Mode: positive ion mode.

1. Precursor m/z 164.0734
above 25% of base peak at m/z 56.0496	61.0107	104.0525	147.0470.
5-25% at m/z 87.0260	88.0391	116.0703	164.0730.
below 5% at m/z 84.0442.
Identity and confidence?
Neutral formula C6H13NO2S ([M+H]+); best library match Methionine methyl ester, SMILES COC(=O)C(N)CCSC. Retention 0.4 min.
Peak assignments: 164.0730 C6H14NO2S+ precursor; 147.0470 C6H11O2S+ loss of NH3; 116.0703 C5H10NO2+ loss of CH4S; 104.0525 C4H10NS+ loss of C2H4O2; 88.0391 C3H6NO2+ loss of C3H8S; 87.0260 C4H7S+ loss of C2H7NO2; 84.0442 C4H6NO+ loss of C2H8OS; 61.0107 C2H5S+; 56.0496 C3H6N+

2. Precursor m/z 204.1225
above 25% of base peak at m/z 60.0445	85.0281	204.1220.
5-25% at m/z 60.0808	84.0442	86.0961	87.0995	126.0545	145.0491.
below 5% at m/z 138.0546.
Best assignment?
Level 3: C9H17NO4 | [M+H]+ | Acetylcarnitine or isomer | CC(=O)OC(CC(=O)[O-])C[N+](C)(C)C. Retention 0.5 min.
Peak assignments: 204.1220 C9H18NO4+ precursor; 145.0491 C6H9O4+ loss of C3H9N; 85.0281 C4H5O2+; 60.0808 C3H10N+

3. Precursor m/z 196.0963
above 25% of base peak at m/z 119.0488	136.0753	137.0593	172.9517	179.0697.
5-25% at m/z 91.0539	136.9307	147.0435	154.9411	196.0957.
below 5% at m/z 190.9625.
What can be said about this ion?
C10H13NO3, [M+H]+: Tyrosine methyl ester or an isomer (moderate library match). COC(=O)C(N)Cc1ccc(O)cc1. Retention 0.5 min.
Peak assignments: 196.0957 C10H14NO3+ precursor; 179.0697 C10H11O3+ loss of NH3; 147.0435 C9H7O2+ loss of CH7NO; 137.0593 C8H9O2+ loss of C2H5NO; 136.0753 C8H10NO+ loss of C2H4O2; 119.0488 C8H7O+ loss of C2H7NO2; 91.0539 C7H7+

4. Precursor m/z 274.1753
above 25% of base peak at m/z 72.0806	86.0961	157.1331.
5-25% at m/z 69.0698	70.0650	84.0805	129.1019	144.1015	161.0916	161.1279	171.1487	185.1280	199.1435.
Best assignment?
Ion C12H24N3O4+, likely [M+H]+ of C12H23N3O4; structure open. Likely class: Polypeptides. Retention 0.5 min.
Peak assignments: 199.1435 C10H19N2O2+ loss of C2H5NO2; 185.1280 C9H17N2O2+ loss of C3H7NO2; 171.1487 C9H19N2O+; 161.1279 C7H17N2O2+; 161.0916 C6H13N2O3+; 157.1331 C8H17N2O+; 144.1015 C7H14NO2+; 129.1019 C6H13N2O+; 86.0961 C5H12N+; 84.0805 C5H10N+; 72.0806 C4H10N+; 70.0650 C4H8N+; 69.0698 C5H9+
Structure candidates for C12H23N3O4 [M+H]+, most likely first: Ile-Ala-Ala, CCC(C)C(N)C(=O)NC(C)C(=O)NC(C)C(=O)O 0.15; Leu-Ala-Ala, CC(C)CC(N)C(=O)NC(C)C(=O)NC(C)C(=O)O 0.11; other 0.74

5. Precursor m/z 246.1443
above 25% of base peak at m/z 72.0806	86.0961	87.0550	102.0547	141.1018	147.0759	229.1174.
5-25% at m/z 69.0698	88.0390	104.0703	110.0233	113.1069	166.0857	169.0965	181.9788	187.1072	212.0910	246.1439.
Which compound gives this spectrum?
Ion C10H20N3O4+, likely [M+H]+ of C10H19N3O4; structure open. Retention 0.5 min.
Peak assignments: 246.1439 C10H20N3O4+ precursor; 229.1174 C10H17N2O4+ loss of NH3; 187.1072 C8H15N2O3+ loss of C2H5NO; 169.0965 C8H13N2O2+ loss of C2H7NO2; 166.0857 C9H12NO2+ loss of CH8N2O2; 147.0759 C5H11N2O3+ loss of C5H9NO; 141.1018 C7H13N2O+; 113.1069 C6H13N2+; 110.0233 C5H4NO2+; 104.0703 C4H10NO2+; 102.0547 C4H8NO2+; 88.0390 C3H6NO2+; 87.0550 C3H7N2O+; 86.0961 C5H12N+; 72.0806 C4H10N+; 69.0698 C5H9+

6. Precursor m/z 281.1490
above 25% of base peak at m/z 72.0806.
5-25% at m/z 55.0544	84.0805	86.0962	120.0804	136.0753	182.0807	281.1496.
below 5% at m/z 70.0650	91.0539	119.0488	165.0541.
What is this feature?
Formula C14H20N2O4, ion [M+H]+. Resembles Val-Tyr (CC(C)C(N)C(=O)NC(Cc1ccc(O)cc1)C(=O)O) but not peak for peak; possibly an isomer. Retention 0.5 min.
Peak assignments: 281.1496 C14H21N2O4+ precursor; 182.0807 C9H12NO3+ loss of C5H9NO; 165.0541 C9H9O3+; 136.0753 C8H10NO+; 119.0488 C8H7O+; 91.0539 C7H7+; 72.0806 C4H10N+; 55.0544 C4H7+

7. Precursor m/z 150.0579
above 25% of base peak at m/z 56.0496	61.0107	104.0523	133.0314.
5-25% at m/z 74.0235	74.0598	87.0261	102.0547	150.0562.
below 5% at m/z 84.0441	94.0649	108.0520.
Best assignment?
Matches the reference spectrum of Methionine. Formula C5H11NO2S, ion [M+H]+, structure OC(=O)C(N)CCSC. Stereochemistry is not determined. Retention 0.5 min.
Peak assignments: 150.0562 C5H12NO2S+ precursor; 133.0314 C5H9O2S+ loss of NH3; 104.0523 C4H10NS+ loss of CH2O2; 102.0547 C4H8NO2+ loss of CH4S; 87.0261 C4H7S+ loss of CH5NO2; 84.0441 C4H6NO+ loss of CH6OS; 74.0598 C3H8NO+ loss of C2H4OS; 74.0235 C2H4NO2+ loss of C3H8S; 61.0107 C2H5S+ loss of C3H7NO2; 56.0496 C3H6N+ loss of C2H6O2S

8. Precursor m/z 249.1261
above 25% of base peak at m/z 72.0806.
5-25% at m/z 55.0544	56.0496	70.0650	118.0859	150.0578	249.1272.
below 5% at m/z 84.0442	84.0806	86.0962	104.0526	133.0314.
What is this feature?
Level 3: C10H20N2O3S | [M+H]+ | CSCCC(NC(=O)C(N)C(C)C)C(=O)O or isomer. Retention 0.5 min.
Peak assignments: 249.1272 C10H21N2O3S+ precursor; 150.0578 C5H12NO2S+ loss of C5H9NO; 133.0314 C5H9O2S+; 104.0526 C4H10NS+; 86.0962 C5H12N+; 84.0806 C5H10N+; 84.0442 C4H6NO+; 72.0806 C4H10N+; 70.0650 C4H8N+; 56.0496 C3H6N+; 55.0544 C4H7+

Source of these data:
Source: Mus musculus
Instrument: Q Exactive
Material: stomach tissue
Method: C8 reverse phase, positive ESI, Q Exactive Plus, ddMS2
Title: Mice GIMap Stomach Positive
